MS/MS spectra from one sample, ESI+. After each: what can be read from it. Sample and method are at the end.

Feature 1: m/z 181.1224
x:79.0544, int:3
x:81.0700, int:2
x:83.0493, int:32, annotation:C5H7O+
x:95.0492, int:10, annotation:C6H7O+
x:97.0648, int:19, annotation:C6H9O+
x:107.0855, int:4
x:116.9720, int:4
x:121.1011, int:9, annotation:C9H13+
x:125.0597, int:89, annotation:C7H9O2+
x:135.1165, int:4
x:145.1012, int:7, annotation:C11H13+
x:163.1118, int:100, annotation:C11H15O+
x:164.0816, int:2
x:181.1223, int:43, annotation:C11H17O2+ (precursor)
Annotation: Ion formula C11H17O2+; adduct and structure open. RT = 5.7 min

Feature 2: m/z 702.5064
x:79.0545, int:8, annotation:C6H7+
x:81.0701, int:19, annotation:C6H9+
x:83.0857, int:7, annotation:C6H11+
x:85.1013, int:9, annotation:C6H13+
x:91.0542, int:6, annotation:C7H7+
x:93.0701, int:13, annotation:C7H9+
x:95.0857, int:21, annotation:C7H11+
x:109.1012, int:12, annotation:C8H13+
x:119.0855, int:6, annotation:C9H11+
x:121.1010, int:11, annotation:C9H13+
x:135.1167, int:7, annotation:C10H15+
x:169.0266, int:9, annotation:C4H10O5P+
x:184.0732, int:8, annotation:C5H15NO4P+
x:573.4883, int:100, annotation:C37H65O4+
Annotation: Ion formula C38H73NO8P+; adduct and structure open. Class: Glycerophospholipids. RT = 5.7 min

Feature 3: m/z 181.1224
x:79.0544, int:3
x:83.0493, int:36, annotation:C5H7O+
x:95.0492, int:12, annotation:C6H7O+
x:97.0649, int:19, annotation:C6H9O+
x:105.0699, int:3
x:107.0854, int:3
x:116.9719, int:6
x:121.1012, int:7, annotation:C9H13+
x:125.0597, int:99, annotation:C7H9O2+
x:135.1166, int:4
x:139.9878, int:3
x:145.1012, int:9, annotation:C11H13+
x:163.1119, int:100, annotation:C11H15O+
x:181.1224, int:40, annotation:C11H17O2+ (precursor)
Annotation: Ion formula C11H17O2+; adduct and structure open. RT = 5.8 min

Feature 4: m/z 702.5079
x:79.0546, int:11, annotation:C6H7+
x:81.0701, int:16, annotation:C6H9+
x:83.0859, int:9, annotation:C6H11+
x:85.1013, int:6, annotation:C6H13+
x:91.0544, int:6, annotation:C7H7+
x:93.0700, int:11, annotation:C7H9+
x:95.0856, int:23, annotation:C7H11+
x:97.1012, int:7, annotation:C7H13+
x:107.0855, int:10, annotation:C8H11+
x:109.1011, int:11, annotation:C8H13+
x:121.1012, int:10, annotation:C9H13+
x:135.1167, int:9, annotation:C10H15+
x:169.0263, int:9, annotation:C4H10O5P+
x:573.4879, int:100, annotation:C37H65O4+
Annotation: Ion formula C38H73NO8P+; adduct and structure open. Class: Glycerophospholipids. RT = 5.8 min

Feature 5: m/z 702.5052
x:79.0545, int:17, annotation:C6H7+
x:81.0700, int:20, annotation:C6H9+
x:83.0857, int:6, annotation:C6H11+
x:93.0700, int:18, annotation:C7H9+
x:95.0856, int:23, annotation:C7H11+
x:107.0854, int:7, annotation:C8H11+
x:109.1013, int:15, annotation:C8H13+
x:121.1011, int:12, annotation:C9H13+
x:123.1165, int:4
x:133.1006, int:4
x:135.1173, int:4, annotation:C10H15+
x:169.0261, int:14, annotation:C4H10O5P+
x:313.2746, int:4
x:573.4883, int:100, annotation:C37H65O4+
Annotation: Ion formula C38H73NO8P+; adduct and structure open. RT = 5.9 min

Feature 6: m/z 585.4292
x:81.0701, int:36
x:93.0700, int:54, annotation:C7H9+
x:95.0856, int:34, annotation:C7H11+
x:105.0700, int:65, annotation:C8H9+
x:107.0856, int:49, annotation:C8H11+
x:109.1011, int:34, annotation:C8H13+
x:119.0856, int:100, annotation:C9H11+
x:121.1013, int:78, annotation:C9H13+
x:133.1012, int:78, annotation:C10H13+
x:145.1013, int:85, annotation:C11H13+
x:147.1169, int:41, annotation:C11H15+
x:157.1014, int:55, annotation:C12H13+
x:159.1170, int:42, annotation:C12H15+
x:167.1070, int:31
Annotation: [M+H]+ of C40H56O3. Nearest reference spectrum Antheraxanthin, CC(C=CC=C(C)C=CC1=C(C)CC(O)CC1(C)C)=CC=CC=C(C)C=CC=C(C)C=CC12OC1(C)CC(O)CC2(C)C; the fit is partial, so an isomer is as likely. RT = 5.9 min

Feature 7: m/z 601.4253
x:93.0699, int:45, annotation:C7H9+
x:105.0699, int:63, annotation:C8H9+
x:107.0855, int:45, annotation:C8H11+
x:119.0855, int:100, annotation:C9H11+
x:121.1012, int:54, annotation:C9H13+
x:131.0855, int:43, annotation:C10H11+
x:133.1012, int:80, annotation:C10H13+
x:145.1012, int:93, annotation:C11H13+
x:147.1168, int:40, annotation:C11H15+
x:157.1013, int:56, annotation:C12H13+
x:159.1170, int:57, annotation:C12H15+
x:171.1169, int:43, annotation:C13H15+
x:173.1326, int:40, annotation:C13H17+
x:197.1324, int:39, annotation:C15H17+
Annotation: Ion formula C40H57O4+; adduct and structure open. RT = 6.0 min

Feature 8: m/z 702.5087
x:79.0545, int:8, annotation:C6H7+
x:81.0701, int:17, annotation:C6H9+
x:83.0857, int:9, annotation:C6H11+
x:85.1011, int:8, annotation:C6H13+
x:93.0700, int:11, annotation:C7H9+
x:95.0855, int:24, annotation:C7H11+
x:105.0702, int:4
x:107.0855, int:9, annotation:C8H11+
x:109.1012, int:12, annotation:C8H13+
x:113.0001, int:3
x:119.0858, int:3
x:135.1168, int:4, annotation:C10H15+
x:169.0256, int:4
x:573.4880, int:100, annotation:C37H65O4+
Annotation: Ion formula C38H73NO8P+; adduct and structure open. RT = 6.0 min

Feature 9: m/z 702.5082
x:79.0544, int:6, annotation:C6H7+
x:81.0701, int:12, annotation:C6H9+
x:83.0858, int:7, annotation:C6H11+
x:85.1012, int:3
x:93.0698, int:10, annotation:C7H9+
x:95.0855, int:17, annotation:C7H11+
x:105.0699, int:3
x:107.0856, int:7, annotation:C8H11+
x:109.1008, int:3
x:121.1011, int:9, annotation:C9H13+
x:169.0261, int:9, annotation:C4H10O5P+
x:239.2362, int:3
x:295.3382, int:2
x:573.4877, int:100, annotation:C37H65O4+
Annotation: Ion formula C38H73NO8P+; adduct and structure open. RT = 6.2 min

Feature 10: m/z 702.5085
x:79.0544, int:12, annotation:C6H7+
x:81.0701, int:15, annotation:C6H9+
x:83.0859, int:8, annotation:C6H11+
x:85.1014, int:4
x:93.0700, int:5, annotation:C7H9+
x:95.0856, int:27, annotation:C7H11+
x:105.0701, int:3
x:109.1013, int:13, annotation:C8H13+
x:121.1009, int:10, annotation:C9H13+
x:135.1170, int:4
x:161.1323, int:3
x:169.0265, int:5, annotation:C4H10O5P+
x:449.1720, int:3
x:573.4883, int:100, annotation:C37H65O4+
Annotation: Ion formula C38H73NO8P+; adduct and structure open. RT = 6.2 min

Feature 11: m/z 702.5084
x:79.0545, int:9, annotation:C6H7+
x:81.0701, int:21, annotation:C6H9+
x:83.0860, int:5, annotation:C6H11+
x:85.1015, int:3
x:93.0700, int:16, annotation:C7H9+
x:95.0856, int:23, annotation:C7H11+
x:107.0855, int:9, annotation:C8H11+
x:109.1014, int:10, annotation:C8H13+
x:121.1012, int:8, annotation:C9H13+
x:123.1176, int:3
x:135.1169, int:10, annotation:C10H15+
x:169.0260, int:8, annotation:C4H10O5P+
x:261.2221, int:4, annotation:C18H29O+
x:573.4882, int:100, annotation:C37H65O4+
Annotation: Ion formula C38H73NO8P+; adduct and structure open. RT = 6.5 min

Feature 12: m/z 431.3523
x:83.0857, int:6, annotation:C6H11+
x:85.1013, int:7, annotation:C6H13+
x:95.0856, int:8, annotation:C7H11+
x:137.0599, int:6, annotation:C8H9O2+
x:151.0754, int:24, annotation:C9H11O2+
x:165.0547, int:8, annotation:C9H9O3+
x:165.0914, int:10, annotation:C10H13O2+
x:167.0704, int:100, annotation:C9H11O3+
x:179.0708, int:6, annotation:C10H11O3+
x:189.0909, int:8, annotation:C12H13O2+
x:193.0857, int:13, annotation:C11H13O3+
x:207.1020, int:13, annotation:C12H15O3+
x:221.1175, int:5, annotation:C13H17O3+
x:431.3523, int:24, annotation:C28H47O3+ (precursor)
Annotation: Ion formula C28H47O3+; adduct and structure open. RT = 6.5 min

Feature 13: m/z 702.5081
x:79.0542, int:8, annotation:C6H7+
x:81.0701, int:16, annotation:C6H9+
x:85.1014, int:4
x:93.0698, int:12, annotation:C7H9+
x:95.0856, int:19, annotation:C7H11+
x:97.1012, int:3
x:107.0858, int:9, annotation:C8H11+
x:109.1015, int:4, annotation:C8H13+
x:121.1011, int:12, annotation:C9H13+
x:123.1166, int:3
x:133.1010, int:4, annotation:C10H13+
x:135.1171, int:4, annotation:C10H15+
x:169.0258, int:8, annotation:C4H10O5P+
x:573.4880, int:100, annotation:C37H65O4+
Annotation: Ion formula C38H73NO8P+; adduct and structure open. Class: Glycerophospholipids. RT = 6.5 min

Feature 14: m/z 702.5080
x:79.0545, int:6, annotation:C6H7+
x:81.0701, int:18, annotation:C6H9+
x:83.0859, int:6, annotation:C6H11+
x:85.1013, int:5, annotation:C6H13+
x:93.0700, int:14, annotation:C7H9+
x:95.0857, int:22, annotation:C7H11+
x:107.0853, int:5, annotation:C8H11+
x:109.1014, int:6, annotation:C8H13+
x:121.1011, int:13, annotation:C9H13+
x:123.1168, int:4, annotation:C9H15+
x:135.1171, int:4
x:161.1318, int:4
x:169.0260, int:14, annotation:C4H10O5P+
x:573.4875, int:100, annotation:C37H65O4+
Annotation: Ion formula C38H73NO8P+; adduct and structure open. Class: Glycerophospholipids. RT = 6.8 min

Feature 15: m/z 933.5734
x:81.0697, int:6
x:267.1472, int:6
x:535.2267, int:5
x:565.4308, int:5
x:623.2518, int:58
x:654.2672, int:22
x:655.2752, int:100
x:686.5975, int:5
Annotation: No confident match or formula. RT = 6.9 min

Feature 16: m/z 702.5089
x:79.0542, int:5, annotation:C6H7+
x:81.0701, int:18, annotation:C6H9+
x:83.0857, int:4, annotation:C6H11+
x:85.1013, int:4, annotation:C6H13+
x:93.0699, int:6, annotation:C7H9+
x:95.0853, int:20, annotation:C7H11+
x:107.0855, int:5, annotation:C8H11+
x:109.1012, int:11, annotation:C8H13+
x:121.1009, int:7, annotation:C9H13+
x:135.1176, int:4
x:169.0264, int:6, annotation:C4H10O5P+
x:293.7579, int:3
x:452.1742, int:3
x:573.4880, int:100, annotation:C37H65O4+
Annotation: Ion formula C38H73NO8P+; adduct and structure open. RT = 6.9 min

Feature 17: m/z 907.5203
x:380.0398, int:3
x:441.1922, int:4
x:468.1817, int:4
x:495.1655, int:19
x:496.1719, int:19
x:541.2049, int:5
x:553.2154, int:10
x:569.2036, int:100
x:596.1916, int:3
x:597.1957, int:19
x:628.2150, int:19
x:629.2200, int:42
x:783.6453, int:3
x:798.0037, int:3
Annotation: No annotation. RT = 7.1 min

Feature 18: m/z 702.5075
x:79.0545, int:7, annotation:C6H7+
x:81.0700, int:13, annotation:C6H9+
x:85.1012, int:4, annotation:C6H13+
x:88.9300, int:3
x:93.0701, int:7, annotation:C7H9+
x:95.0856, int:22, annotation:C7H11+
x:107.0856, int:4, annotation:C8H11+
x:109.1014, int:13, annotation:C8H13+
x:211.7954, int:3
x:284.2621, int:3
x:317.2471, int:3
x:573.4874, int:100, annotation:C37H65O4+
Annotation: Ion formula C38H73NO8P+; adduct and structure open. Class: Glycerophospholipids. RT = 7.4 min

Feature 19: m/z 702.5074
x:79.0545, int:6, annotation:C6H7+
x:81.0701, int:22, annotation:C6H9+
x:83.0857, int:6, annotation:C6H11+
x:93.0699, int:8, annotation:C7H9+
x:95.0857, int:20, annotation:C7H11+
x:98.0546, int:4
x:107.0853, int:5, annotation:C8H11+
x:109.1014, int:7, annotation:C8H13+
x:121.1010, int:8, annotation:C9H13+
x:169.0259, int:14, annotation:C4H10O5P+
x:173.1325, int:4, annotation:C13H17+
x:213.7498, int:4
x:227.0258, int:5
x:573.4885, int:100, annotation:C37H65O4+
Annotation: Ion formula C38H73NO8P+; adduct and structure open. RT = 7.6 min

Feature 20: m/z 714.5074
x:79.0545, int:9, annotation:C6H7+
x:81.0701, int:18, annotation:C6H9+
x:83.0857, int:4, annotation:C6H11+
x:85.1012, int:3
x:93.0700, int:17, annotation:C7H9+
x:95.0856, int:21, annotation:C7H11+
x:107.0859, int:7, annotation:C8H11+
x:109.1011, int:11, annotation:C8H13+
x:119.0854, int:5, annotation:C9H11+
x:121.1012, int:8, annotation:C9H13+
x:149.1324, int:2
x:262.2527, int:4, annotation:C18H32N+
x:315.0890, int:2
x:573.4878, int:100, annotation:C37H65O4+
Annotation: PE 34:3, C39H72NO8P, [M+H]+; phosphatidylethanolamine by its class-specific fragments. RT = 7.7 min

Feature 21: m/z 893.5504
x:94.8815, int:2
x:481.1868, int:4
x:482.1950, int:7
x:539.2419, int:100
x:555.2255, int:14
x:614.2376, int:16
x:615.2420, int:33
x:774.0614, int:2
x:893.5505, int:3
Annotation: Unknown. RT = 7.7 min

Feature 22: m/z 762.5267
x:79.0547, int:6, annotation:C6H7+
x:81.0701, int:20, annotation:C6H9+
x:83.0856, int:12, annotation:C6H11+
x:85.1013, int:5, annotation:C6H13+
x:93.0700, int:9, annotation:C7H9+
x:95.0856, int:20, annotation:C7H11+
x:97.1015, int:8, annotation:C7H13+
x:107.0855, int:6, annotation:C8H11+
x:109.1009, int:10, annotation:C8H13+
x:111.1167, int:4
x:119.0856, int:4
x:121.1012, int:9, annotation:C9H13+
x:123.1170, int:5, annotation:C9H15+
x:573.4877, int:100, annotation:C37H65O4+
Annotation: phosphatidylglycerol (or its isomer BMP); PG 34:3; C40H73O10P; [M+NH4]+. Only the total of carbons and double bonds is known. RT = 7.7 min

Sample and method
Source: Cucumis melo
Mass spectrometer: Q Exactive
Material: leaf 2
Treatment: Bacillus FZB42
Data set: bacterized plants
MassIVE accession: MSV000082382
